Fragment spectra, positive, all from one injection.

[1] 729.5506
m/z=173.1327, ab=4; m/z=207.2096, ab=5, assignment=C15H27+; m/z=266.2443, ab=4; m/z=285.2575, ab=18, assignment=C21H33+; m/z=286.2676, ab=4; m/z=292.2585, ab=4; m/z=302.2829, ab=18, assignment=C21H36N+; m/z=303.2845, ab=5; m/z=304.2985, ab=5, assignment=C21H38N+; m/z=318.3149, ab=4, assignment=C22H40N+; m/z=362.3034, ab=7, assignment=C23H40NO2+; m/z=364.3206, ab=15, assignment=C23H42NO2+; m/z=550.4990, ab=6; m/z=551.5036, ab=3; m/z=552.5140, ab=4, assignment=C38H66NO+ loss of C2H12NO6P; m/z=557.4978, ab=4; m/z=568.5042, ab=15; m/z=569.5095, ab=7; m/z=570.5228, ab=40, assignment=C38H68NO2+ loss of C2H10NO5P; m/z=571.5261, ab=16; m/z=572.5014, ab=4, assignment=C37H66NO3+ loss of C3H12NO4P; m/z=572.5378, ab=8, assignment=C38H70NO2+ loss of C2H8NO5P; m/z=586.5180, ab=27, assignment=C38H68NO3+ loss of C2H10NO4P; m/z=587.5208, ab=12; m/z=587.5584, ab=8; m/z=588.5326, ab=100, assignment=C38H70NO3+ loss of C2H8NO4P; m/z=589.4851, ab=5; m/z=589.5355, ab=46; m/z=590.4845, ab=5; m/z=590.5423, ab=9; m/z=591.5502, ab=3; m/z=648.4769, ab=5, assignment=C38H67NO5P+ loss of C2H11NO2; m/z=709.5230, ab=5; m/z=711.5435, ab=5, assignment=C40H76N2O6P+ loss of H2O; m/z=729.5549, ab=4, assignment=C40H78N2O7P+ precursor
Result: Lipid PE-Cer 38:3;O3 (C40H77N2O7P, [M+H]+); chains and positions are not fixed. Confidence 0.91. Retention 17.2 min.

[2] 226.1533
m/z=154.0748, ab=9; m/z=181.1342, ab=16, assignment=C10H17N2O+ loss of CH3NO; m/z=182.1402, ab=6; m/z=209.1286, ab=100, assignment=C11H17N2O2+ loss of NH3; m/z=210.1331, ab=11; m/z=226.1565, ab=9, assignment=C11H20N3O2+ precursor
Result: Ion formula C11H20N3O2+; adduct and structure open. Confidence 0.97. Retention 0.7 min.

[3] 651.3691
m/z=169.1351, ab=5; m/z=227.1035, ab=4; m/z=243.2271, ab=3; m/z=244.1298, ab=100, assignment=C10H18N3O4+; m/z=245.1333, ab=17; m/z=246.1354, ab=3; m/z=309.1804, ab=55; m/z=310.1829, ab=11; m/z=311.1888, ab=4; m/z=380.2488, ab=6, assignment=C15H34N5O6+; m/z=408.2468, ab=3; m/z=440.2518, ab=3
Result: C31H51N6O9+; most likely C31H50N6O9 as [M+H]+. No structure assigned. Confidence 0.90. Retention 7.5 min.

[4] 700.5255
m/z=207.2101, ab=5, assignment=C15H27+; m/z=261.2558, ab=7, assignment=C19H33+; m/z=279.2704, ab=8; m/z=294.2775, ab=7, assignment=C19H36NO+; m/z=302.2830, ab=6, assignment=C21H36N+; m/z=304.2981, ab=19, assignment=C21H38N+; m/z=306.2764, ab=5; m/z=334.3090, ab=10, assignment=C22H40NO+; m/z=395.2532, ab=8, assignment=C19H40O6P+; m/z=447.3466, ab=6, assignment=C28H47O4+; m/z=540.5128, ab=16, assignment=C37H66NO+ loss of C2H9O6P; m/z=541.5116, ab=7; m/z=542.5267, ab=14; m/z=543.5250, ab=7; m/z=555.5267, ab=6; m/z=558.5213, ab=25; m/z=559.5065, ab=100, assignment=C37H67O3+ loss of C2H8NO4P; m/z=560.5112, ab=30; m/z=561.5175, ab=13; m/z=572.5364, ab=24; m/z=573.5090, ab=5; m/z=573.5422, ab=7; m/z=574.5123, ab=6; m/z=574.5538, ab=9, assignment=C38H72NO2+ loss of CH3O5P
Result: C39H75NO7P+; most likely C39H74NO7P as [M+H]+. No structure assigned. Class: Glycerophospholipids. Confidence 0.95. Retention 17.2 min.

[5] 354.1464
m/z=208.0795, ab=100, assignment=C11H14NOS+ loss of C5H10N2O3; m/z=209.0827, ab=15; m/z=210.0731, ab=11; m/z=237.1049, ab=6, assignment=C12H17N2OS+ loss of C4H7NO3
Result: Ion formula C16H24N3O4S+; adduct and structure open. Confidence 0.90. Retention 7.8 min.

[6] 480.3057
m/z=155.0117, ab=5; m/z=237.2224, ab=7, assignment=C16H29O+; m/z=247.0567, ab=4; m/z=265.2541, ab=3; m/z=311.2578, ab=100, assignment=C19H35O3+ loss of C4H12NO4P; m/z=312.2593, ab=10; m/z=339.2888, ab=77, assignment=C21H39O3+ loss of C2H8NO4P; m/z=340.2921, ab=15; m/z=341.2922, ab=3
Result: LPE 18:1, C23H46NO7P, [M+H]+; lysophosphatidylethanolamine by its class-specific fragments. Retention 13.0 min.

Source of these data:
Organism: Sorangium cellulosum
Instrument: maXis 4G
Run details: strain: So ceGT47; medium: P medium; method: auto-MS2; extract: culture extract
Project: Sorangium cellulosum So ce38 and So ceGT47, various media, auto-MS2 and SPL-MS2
Tags: myxobacteria, Sorangium cellulosum, SPL-MS2
Accession: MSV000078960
